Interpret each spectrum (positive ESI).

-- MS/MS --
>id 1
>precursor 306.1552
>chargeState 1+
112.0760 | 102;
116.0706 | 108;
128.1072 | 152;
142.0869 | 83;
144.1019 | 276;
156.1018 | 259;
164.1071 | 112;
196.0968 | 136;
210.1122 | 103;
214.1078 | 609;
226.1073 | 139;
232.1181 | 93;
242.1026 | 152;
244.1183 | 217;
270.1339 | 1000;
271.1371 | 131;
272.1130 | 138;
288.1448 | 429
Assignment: Ion C13H24NO7+, likely [M+H]+ of C13H23NO7; structure open. Class: Carboxylic acids and derivatives. Retention 24 s.
Possible structures for C13H23NO7 [M+H]+ (probability): CCOC(=O)C1CCCN1CC(=O)C(O)C(O)C(O)CO (in silico) 0.15; CCOC(=O)C1CCCN1CC1(O)OC(CO)C(O)C1O (in silico) 0.03; CCOC(=O)C1CCCN1CC1(O)OCC(O)C(O)C1O (in silico) 0.03; none of these 0.79
Peak formulas, by exact mass: 112.0760 = C6H10NO+ loss of C7H14O6; 116.0706 = C5H10NO2+ loss of C8H14O5; 128.1072 = C7H14NO+ loss of C6H10O6; 142.0869 = C7H12NO2+ loss of C6H12O5; 144.1019 = C7H14NO2+ loss of C6H10O5; 156.1018 = C8H14NO2+ loss of C5H10O5; 164.1071 = C10H14NO+ loss of C3H10O6; 196.0968 = C10H14NO3+ loss of C3H10O4; 210.1122 = C11H16NO3+ loss of C2H8O4; 214.1078 = C10H16NO4+ loss of C3H8O3; 226.1073 = C11H16NO4+ loss of C2H8O3; 232.1181 = C10H18NO5+ loss of C3H6O2; 242.1026 = C11H16NO5+ loss of C2H8O2; 244.1183 = C11H18NO5+ loss of C2H6O2; 270.1339 = C13H20NO5+ loss of 2 H2O; 272.1130 = C12H18NO6+ loss of CH6O; 288.1448 = C13H22NO6+ loss of H2O

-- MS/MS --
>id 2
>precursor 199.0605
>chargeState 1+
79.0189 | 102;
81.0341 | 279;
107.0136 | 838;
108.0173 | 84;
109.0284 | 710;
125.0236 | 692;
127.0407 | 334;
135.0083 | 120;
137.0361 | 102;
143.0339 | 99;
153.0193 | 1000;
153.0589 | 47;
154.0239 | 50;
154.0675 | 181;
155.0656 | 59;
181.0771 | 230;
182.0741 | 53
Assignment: C9H10O5, [M+H]+: Ethyl gallate or an isomer (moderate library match). c1c(C(=O)OCC)cc(O)c(O)c1O. Compound class: Benzenoids / Benzene and substituted derivatives. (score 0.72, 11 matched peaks). Retention 195 s.
Peak formulas, by exact mass: 79.0189 = C5H3O+ loss of C4H8O4; 81.0341 = C5H5O+ loss of C4H6O4; 109.0284 = C6H5O2+ loss of C3H6O3; 125.0236 = C6H5O3+ loss of C3H6O2; 143.0339 = C6H7O4+ loss of C3H4O; 153.0193 = C7H5O4+ loss of C2H6O

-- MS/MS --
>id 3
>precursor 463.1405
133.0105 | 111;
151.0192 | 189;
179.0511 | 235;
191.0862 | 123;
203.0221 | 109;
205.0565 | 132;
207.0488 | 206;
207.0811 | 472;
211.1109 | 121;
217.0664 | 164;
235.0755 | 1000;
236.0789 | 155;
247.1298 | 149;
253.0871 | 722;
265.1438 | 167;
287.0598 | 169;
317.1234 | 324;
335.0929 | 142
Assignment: Unassigned. Retention 98 s.

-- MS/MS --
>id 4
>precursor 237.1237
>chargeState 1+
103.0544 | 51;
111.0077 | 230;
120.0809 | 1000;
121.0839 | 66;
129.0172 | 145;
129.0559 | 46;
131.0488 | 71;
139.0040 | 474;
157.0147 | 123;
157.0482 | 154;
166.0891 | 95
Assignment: Ion C12H17N2O3+, likely [M+H]+ of C12H16N2O3; structure open. Class: Carboxylic acids and derivatives. Retention 50 s.
Possible structures for C12H16N2O3 [M+H]+ (probability): beta-Ala-Phe, NCCC(=O)NC(Cc1ccccc1)C(=O)O 0.30; Ala-phe, CC(N)C(=O)NC(Cc1ccccc1)C(=O)O 0.29; 2-(ethylcarbamoylamino)-3-phenylpropanoic acid, CCNC(=O)NC(Cc1ccccc1)C(=O)O 0.04; none of these 0.37
Peak formulas, by exact mass: 103.0544 = C8H7+ loss of C4H10N2O3; 111.0077 = C5H3O3+ loss of C7H14N2; 120.0809 = C8H10N+ loss of C4H7NO3; 129.0559 = C6H9O3+ loss of C6H8N2; 131.0488 = C9H7O+ loss of C3H10N2O2

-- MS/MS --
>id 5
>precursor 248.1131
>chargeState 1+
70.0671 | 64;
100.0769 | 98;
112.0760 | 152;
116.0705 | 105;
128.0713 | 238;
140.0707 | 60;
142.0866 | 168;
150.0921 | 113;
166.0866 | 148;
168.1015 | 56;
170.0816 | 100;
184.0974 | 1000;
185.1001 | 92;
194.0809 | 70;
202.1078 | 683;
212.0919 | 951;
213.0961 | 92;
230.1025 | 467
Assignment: Ion formula C10H18NO6+; adduct and structure open. Retention 16 s.
Peak formulas, by exact mass: 100.0769 = C5H10NO+ loss of C5H8O5; 112.0760 = C6H10NO+ loss of C4H8O5; 116.0705 = C5H10NO2+ loss of C5H8O4; 128.0713 = C6H10NO2+ loss of C4H8O4; 140.0707 = C7H10NO2+ loss of C3H8O4; 142.0866 = C7H12NO2+ loss of C3H6O4; 150.0921 = C9H12NO+ loss of CH6O5; 166.0866 = C9H12NO2+ loss of CH6O4; 168.1015 = C9H14NO2+ loss of CH4O4; 170.0816 = C8H12NO3+ loss of C2H6O3; 184.0974 = C9H14NO3+ loss of CH2O2 + H2O; 194.0809 = C10H12NO3+ loss of 3 H2O; 202.1078 = C9H16NO4+ loss of CH2O2; 212.0919 = C10H14NO4+ loss of 2 H2O; 230.1025 = C10H16NO5+ loss of H2O

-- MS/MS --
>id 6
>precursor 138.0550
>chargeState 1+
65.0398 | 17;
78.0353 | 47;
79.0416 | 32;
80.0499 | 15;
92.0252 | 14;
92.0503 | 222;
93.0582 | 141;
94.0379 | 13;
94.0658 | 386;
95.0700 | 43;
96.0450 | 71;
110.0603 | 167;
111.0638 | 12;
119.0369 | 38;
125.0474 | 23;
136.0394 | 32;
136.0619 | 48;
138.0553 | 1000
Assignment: Ion formula C7H8NO2+; adduct and structure open. Class: Pyridines and derivatives. Retention 16 s.
Peak formulas, by exact mass: 92.0503 = C6H6N+ loss of CH2O2; 93.0582 = C6H7N+•; 94.0658 = C6H8N+ loss of CO2; 96.0450 = C5H6NO+ loss of C2H2O; 110.0603 = C6H8NO+ loss of CO; 138.0553 = C7H8NO2+ precursor

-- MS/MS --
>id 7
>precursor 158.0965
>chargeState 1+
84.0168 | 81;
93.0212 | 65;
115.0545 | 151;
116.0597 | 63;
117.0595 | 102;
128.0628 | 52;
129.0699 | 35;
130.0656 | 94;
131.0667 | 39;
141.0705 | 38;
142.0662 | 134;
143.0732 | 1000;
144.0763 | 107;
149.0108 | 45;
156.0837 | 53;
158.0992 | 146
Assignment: Ion formula C11H12N+; adduct and structure open. Possibly formed in the source. Retention 105 s.
Peak formulas, by exact mass: 115.0545 = C9H7+ loss of C2H5N; 130.0656 = C9H8N+ loss of C2H4; 142.0662 = C10H8N+ loss of CH4; 143.0732 = C10H9N+•

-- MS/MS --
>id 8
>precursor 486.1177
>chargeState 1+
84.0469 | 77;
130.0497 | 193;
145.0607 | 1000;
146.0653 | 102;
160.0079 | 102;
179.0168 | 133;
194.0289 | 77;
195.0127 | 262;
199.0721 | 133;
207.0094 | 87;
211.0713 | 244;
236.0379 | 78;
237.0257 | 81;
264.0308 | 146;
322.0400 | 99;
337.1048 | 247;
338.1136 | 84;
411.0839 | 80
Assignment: Ion C19H24N3O10S+, likely [M+H]+ of C19H23N3O10S; structure open. Class: Carboxylic acids and derivatives. Retention 119 s.
Possible structures for C19H23N3O10S [M+H]+ (probability): NC(CCC(=O)NC(CSC(=Cc1ccc(O)c(O)c1)C(=O)O)C(=O)NCC(=O)O)C(=O)O 0.30; NC(CCC(=O)NC(CSc1c(C=CC(=O)O)ccc(O)c1O)C(=O)NCC(=O)O)C(=O)O 0.18; none of these 0.52
Peak formulas, by exact mass: 130.0497 = C5H8NO3+; 145.0607 = C5H9N2O3+; 179.0168 = C9H7O2S+; 199.0721 = C8H11N2O4+; 211.0713 = C9H11N2O4+; 236.0379 = C11H10NO3S+; 237.0257 = C7H9O9+; 322.0400 = C14H12NO6S+ loss of C5H12N2O4; 337.1048 = C15H17N2O7+ loss of C4H7NO3S; 338.1136 = C18H16N3O4+ loss of CH8O6S

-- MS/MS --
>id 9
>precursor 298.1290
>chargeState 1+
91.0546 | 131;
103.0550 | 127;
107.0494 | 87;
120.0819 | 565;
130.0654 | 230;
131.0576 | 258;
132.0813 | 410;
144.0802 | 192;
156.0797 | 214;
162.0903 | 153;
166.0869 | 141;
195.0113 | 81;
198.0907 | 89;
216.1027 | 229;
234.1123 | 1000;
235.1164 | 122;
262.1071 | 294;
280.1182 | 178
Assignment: Ion C14H20NO6+, likely [M+H]+ of C14H19NO6; structure open. Class: Carboxylic acids and derivatives. Retention 32 s.
Possible structures for C14H19NO6 [M+H]+ (probability): O=C(O)C(Cc1ccccc1)NCC1(O)OCC(O)C1O 0.28; O=CC(NC(Cc1ccccc1)C(=O)O)C(O)C(O)CO (in silico) 0.05; O=C(O)C(Cc1ccccc1)N=CC(O)C(O)C(O)CO (in silico) 0.03; none of these 0.64
Peak formulas, by exact mass: 91.0546 = C7H7+; 103.0550 = C8H7+ loss of C6H13NO6; 107.0494 = C7H7O+ loss of C7H13NO5; 120.0819 = C8H10N+ loss of C6H10O6; 130.0654 = C9H8N+ loss of C5H12O6; 132.0813 = C9H10N+ loss of C5H10O6; 166.0869 = C9H12NO2+ loss of C5H8O4; 216.1027 = C13H14NO2+ loss of CH6O4; 234.1123 = C13H16NO3+ loss of CH2O2 + H2O; 262.1071 = C14H16NO4+ loss of 2 H2O; 280.1182 = C14H18NO5+ loss of H2O

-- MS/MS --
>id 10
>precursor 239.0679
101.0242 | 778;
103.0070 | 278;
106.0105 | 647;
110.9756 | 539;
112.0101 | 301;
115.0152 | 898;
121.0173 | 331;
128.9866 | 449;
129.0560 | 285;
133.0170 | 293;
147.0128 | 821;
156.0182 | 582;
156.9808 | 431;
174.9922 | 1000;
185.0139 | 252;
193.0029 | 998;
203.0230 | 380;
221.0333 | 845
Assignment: Not annotated. Retention 92 s.

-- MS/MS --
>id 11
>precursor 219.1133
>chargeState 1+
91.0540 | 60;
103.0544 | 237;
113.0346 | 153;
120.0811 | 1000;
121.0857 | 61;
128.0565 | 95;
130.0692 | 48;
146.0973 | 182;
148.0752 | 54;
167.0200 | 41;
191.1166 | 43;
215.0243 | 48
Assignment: Ion C12H15N2O2+, likely [M+H]+ of C12H14N2O2; structure open. Class: Carboxylic acids and derivatives. Retention 173 s.
Possible structures for C12H14N2O2 [M+H]+ (probability): Cyclo(L-Phe-Ala), CC1NC(=O)C(Cc2ccccc2)NC1=O 0.45; none of these 0.55
Peak formulas, by exact mass: 91.0540 = C7H7+ loss of C5H8N2O2; 103.0544 = C8H7+ loss of C4H8N2O2; 113.0346 = C4H5N2O2+ loss of C8H10; 120.0811 = C8H10N+ loss of C4H5NO2; 146.0973 = C10H12N+ loss of C2H3NO2

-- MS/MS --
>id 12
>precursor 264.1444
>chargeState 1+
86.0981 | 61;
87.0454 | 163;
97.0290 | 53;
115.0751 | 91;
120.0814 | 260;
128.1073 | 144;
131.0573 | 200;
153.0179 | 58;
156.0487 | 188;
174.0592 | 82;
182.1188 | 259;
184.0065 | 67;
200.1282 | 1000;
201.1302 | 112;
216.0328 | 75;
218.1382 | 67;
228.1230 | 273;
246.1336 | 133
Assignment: Ion C11H22NO6+, likely [M+H]+ of C11H21NO6; structure open. Retention 28 s.
Possible structures for C11H21NO6 [M+H]+ (probability): CC(C)CC(NCC(=O)C(O)C(O)CO)C(=O)O 0.07; CC(C)CC(NC(C=O)C(O)C(O)CO)C(=O)O (in silico) 0.05; none of these 0.88
Peak formulas, by exact mass: 97.0290 = C5H5O2+ loss of C6H17NO4; 115.0751 = C6H11O2+ loss of C5H11NO4; 120.0814 = C8H10N+ loss of C3H12O6; 128.1073 = C7H14NO+ loss of C4H8O5; 182.1188 = C10H16NO2+ loss of CH6O4; 200.1282 = C10H18NO3+ loss of CH2O2 + H2O; 228.1230 = C11H18NO4+ loss of 2 H2O; 246.1336 = C11H20NO5+ loss of H2O

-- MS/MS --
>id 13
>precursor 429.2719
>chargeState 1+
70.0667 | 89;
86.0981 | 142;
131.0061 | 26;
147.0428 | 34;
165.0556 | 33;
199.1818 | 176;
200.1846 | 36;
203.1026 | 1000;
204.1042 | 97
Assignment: Ion C20H37N4O6+, likely [M+H]+ of C20H36N4O6; structure open. Class: Polypeptides. Retention 153 s.
Peak formulas, by exact mass: 199.1818 = C11H23N2O+; 203.1026 = C8H15N2O4+

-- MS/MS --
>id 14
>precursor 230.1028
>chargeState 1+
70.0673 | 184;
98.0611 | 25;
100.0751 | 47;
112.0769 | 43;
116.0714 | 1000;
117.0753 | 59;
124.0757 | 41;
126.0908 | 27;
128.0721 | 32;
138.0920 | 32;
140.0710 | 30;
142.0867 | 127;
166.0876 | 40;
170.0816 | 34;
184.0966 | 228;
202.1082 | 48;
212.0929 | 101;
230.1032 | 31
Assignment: Ion formula C10H16NO5+; adduct and structure open. Class: Carboxylic acids and derivatives. Retention 21 s.
Peak formulas, by exact mass: 100.0751 = C5H10NO+ loss of C5H6O4; 112.0769 = C6H10NO+ loss of C4H6O4; 116.0714 = C5H10NO2+ loss of C5H6O3; 124.0757 = C7H10NO+ loss of C3H6O4; 142.0867 = C7H12NO2+ loss of C3H4O3; 166.0876 = C9H12NO2+ loss of CH2O2 + H2O; 184.0966 = C9H14NO3+ loss of CH2O2; 202.1082 = C9H16NO4+ loss of CO; 212.0929 = C10H14NO4+ loss of H2O; 230.1032 = C10H16NO5+ precursor

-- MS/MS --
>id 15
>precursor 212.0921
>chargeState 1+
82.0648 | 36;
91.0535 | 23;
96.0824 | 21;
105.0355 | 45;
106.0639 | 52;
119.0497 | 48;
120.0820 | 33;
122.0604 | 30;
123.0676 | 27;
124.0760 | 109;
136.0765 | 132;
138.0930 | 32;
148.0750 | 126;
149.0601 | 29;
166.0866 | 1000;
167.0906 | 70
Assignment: Ion C10H14NO4+, likely [M+H]+ of C10H13NO4; structure open. Retention 74 s.
Peak formulas, by exact mass: 119.0497 = C8H7O+ loss of C2H7NO3; 124.0760 = C7H10NO+ loss of C3H4O3; 136.0765 = C8H10NO+ loss of C2H4O3; 166.0866 = C9H12NO2+ loss of CH2O2

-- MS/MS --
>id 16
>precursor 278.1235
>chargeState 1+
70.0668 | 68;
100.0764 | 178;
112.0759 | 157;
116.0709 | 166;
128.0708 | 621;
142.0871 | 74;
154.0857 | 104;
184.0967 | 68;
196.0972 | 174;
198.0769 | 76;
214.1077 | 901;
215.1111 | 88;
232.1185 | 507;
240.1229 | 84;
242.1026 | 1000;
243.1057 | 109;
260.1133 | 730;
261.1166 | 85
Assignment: Ion C11H20NO7+, likely [M+H]+ of C11H19NO7; structure open. Class: Carboxylic acids and derivatives. Retention 19 s.
Possible structures for C11H19NO7 [M+H]+ (probability): O=C(CN1CCCC1C(=O)O)C(O)C(O)C(O)CO 0.25; O=C(O)C1CCCN1CC1(O)OCC(O)C(O)C1O 0.12; N-(1-Deoxy-1-fructosyl)proline, O=C(O)C1CCCN1CC1(O)OC(CO)C(O)C1O 0.07; O=C(O)C1CCCN1C1C(O)OC(CO)C(O)C1O 0.05; none of these 0.51
Peak formulas, by exact mass: 100.0764 = C5H10NO+ loss of C6H10O6; 112.0759 = C6H10NO+ loss of C5H10O6; 116.0709 = C5H10NO2+ loss of C6H10O5; 128.0708 = C6H10NO2+ loss of C5H10O5; 142.0871 = C7H12NO2+ loss of C4H8O5; 184.0967 = C9H14NO3+ loss of C2H6O4; 196.0972 = C10H14NO3+ loss of CH6O4; 198.0769 = C9H12NO4+ loss of C2H8O3; 214.1077 = C10H16NO4+ loss of CH2O2 + H2O; 232.1185 = C10H18NO5+ loss of CH2O2; 242.1026 = C11H16NO5+ loss of 2 H2O; 260.1133 = C11H18NO6+ loss of H2O

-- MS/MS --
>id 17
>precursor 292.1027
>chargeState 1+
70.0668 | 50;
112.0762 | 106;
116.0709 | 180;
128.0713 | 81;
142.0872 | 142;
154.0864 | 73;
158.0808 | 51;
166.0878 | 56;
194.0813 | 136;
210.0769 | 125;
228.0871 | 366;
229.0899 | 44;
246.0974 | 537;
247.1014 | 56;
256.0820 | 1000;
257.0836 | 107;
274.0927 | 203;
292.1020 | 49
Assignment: Ion formula C11H18NO8+; adduct and structure open. Class: Carboxylic acids and derivatives. Retention 19 s.
Peak formulas, by exact mass: 112.0762 = C6H10NO+ loss of C5H8O7; 116.0709 = C5H10NO2+ loss of C6H8O6; 128.0713 = C6H10NO2+ loss of C5H8O6; 142.0872 = C7H12NO2+ loss of C4H6O6; 154.0864 = C8H12NO2+ loss of C3H6O6; 158.0808 = C7H12NO3+ loss of C4H6O5; 166.0878 = C9H12NO2+ loss of C2H6O6; 194.0813 = C10H12NO3+ loss of CH6O5; 210.0769 = C10H12NO4+ loss of CH6O4; 228.0871 = C10H14NO5+ loss of CH2O2 + H2O; 246.0974 = C10H16NO6+ loss of CH2O2; 256.0820 = C11H14NO6+ loss of 2 H2O; 274.0927 = C11H16NO7+ loss of H2O; 292.1020 = C11H18NO8+ precursor

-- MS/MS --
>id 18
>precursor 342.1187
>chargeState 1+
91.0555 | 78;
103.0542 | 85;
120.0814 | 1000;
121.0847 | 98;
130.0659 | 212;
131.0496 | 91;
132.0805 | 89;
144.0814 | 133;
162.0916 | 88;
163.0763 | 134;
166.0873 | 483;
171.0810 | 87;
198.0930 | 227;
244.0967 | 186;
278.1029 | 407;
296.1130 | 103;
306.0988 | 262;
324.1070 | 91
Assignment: Ion C15H20NO8+, likely [M+H]+ of C15H19NO8; structure open. Class: Carboxylic acids and derivatives. Retention 32 s.
Possible structures for C15H19NO8 [M+H]+ (probability): O=C(O)C(Cc1ccccc1)NCC(=O)C(O)C(O)C(O)C(=O)O 0.13; O=C(O)C(Cc1ccccc1)NC(=O)C1OC(O)C(O)C(O)C1O (in silico) 0.11; none of these 0.76
Peak formulas, by exact mass: 91.0555 = C7H7+; 103.0542 = C8H7+; 120.0814 = C8H10N+; 130.0659 = C9H8N+; 131.0496 = C9H7O+; 132.0805 = C9H10N+; 144.0814 = C10H10N+ loss of C5H10O8; 162.0916 = C10H12NO+ loss of C5H8O7; 163.0763 = C10H11O2+ loss of C5H9NO6; 166.0873 = C9H12NO2+ loss of C6H8O6; 171.0810 = C12H11O+ loss of C3H9NO7; 198.0930 = C13H12NO+ loss of C2H8O7; 244.0967 = C14H14NO3+ loss of CH6O5; 278.1029 = C14H16NO5+ loss of CH2O2 + H2O; 296.1130 = C14H18NO6+ loss of CH2O2; 306.0988 = C15H16NO6+ loss of 2 H2O

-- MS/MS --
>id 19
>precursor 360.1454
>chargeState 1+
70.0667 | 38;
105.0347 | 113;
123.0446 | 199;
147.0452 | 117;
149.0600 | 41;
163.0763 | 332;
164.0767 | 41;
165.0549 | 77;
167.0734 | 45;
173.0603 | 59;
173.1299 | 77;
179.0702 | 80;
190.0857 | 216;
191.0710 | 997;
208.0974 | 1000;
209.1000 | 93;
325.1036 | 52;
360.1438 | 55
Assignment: Ion C19H22NO6+, likely [M+H]+ of C19H21NO6; structure open. Class: Flavonoids. Retention 175 s.
Possible structures for C19H21NO6 [M+H]+ (probability): Oc1ccc(C2Oc3cc(O)c(C4CCCN4)c(O)c3CC2O)cc1O (in silico) 0.12; Oc1ccc(C2Oc3c(c(O)cc(O)c3C3CCCN3)CC2O)cc1O (in silico) 0.03; none of these 0.85
Peak formulas, by exact mass: 105.0347 = C7H5O+; 123.0446 = C7H7O2+; 147.0452 = C9H7O2+; 149.0600 = C9H9O2+; 163.0763 = C10H11O2+ loss of C9H11NO4; 165.0549 = C9H9O3+ loss of C10H13NO3; 173.0603 = C11H9O2+ loss of C8H13NO4; 179.0702 = C10H11O3+ loss of C9H11NO3; 191.0710 = C11H11O3+ loss of C8H11NO3; 208.0974 = C11H14NO3+ loss of C8H8O3; 360.1438 = C19H22NO6+ precursor

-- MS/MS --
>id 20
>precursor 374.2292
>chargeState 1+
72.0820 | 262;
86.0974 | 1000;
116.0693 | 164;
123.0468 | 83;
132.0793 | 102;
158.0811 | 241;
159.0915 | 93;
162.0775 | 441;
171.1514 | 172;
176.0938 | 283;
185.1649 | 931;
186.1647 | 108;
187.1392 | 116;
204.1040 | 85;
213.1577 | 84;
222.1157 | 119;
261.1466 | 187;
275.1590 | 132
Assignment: Ion C17H32N3O6+, likely [M+H]+ of C17H31N3O6; structure open. Retention 191 s.
Peak formulas, by exact mass: 86.0974 = C5H12N+; 158.0811 = C7H12NO3+; 159.0915 = C10H11N2+; 162.0775 = C6H12NO4+; 185.1649 = C10H21N2O+ loss of C7H11NO5

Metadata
Source given for the study: food fermentation metagenome
Acquired on: maXis
Preparation in this study: Ethanol extraction of fermented liquids; C18 reversed-phase UHPLC, Bruker maXis Impact, positive polarity LC-MS/MS.
Sample: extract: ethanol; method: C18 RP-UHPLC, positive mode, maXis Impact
Project: GFOP - Food - Plate3 fermentedLQ
Accession: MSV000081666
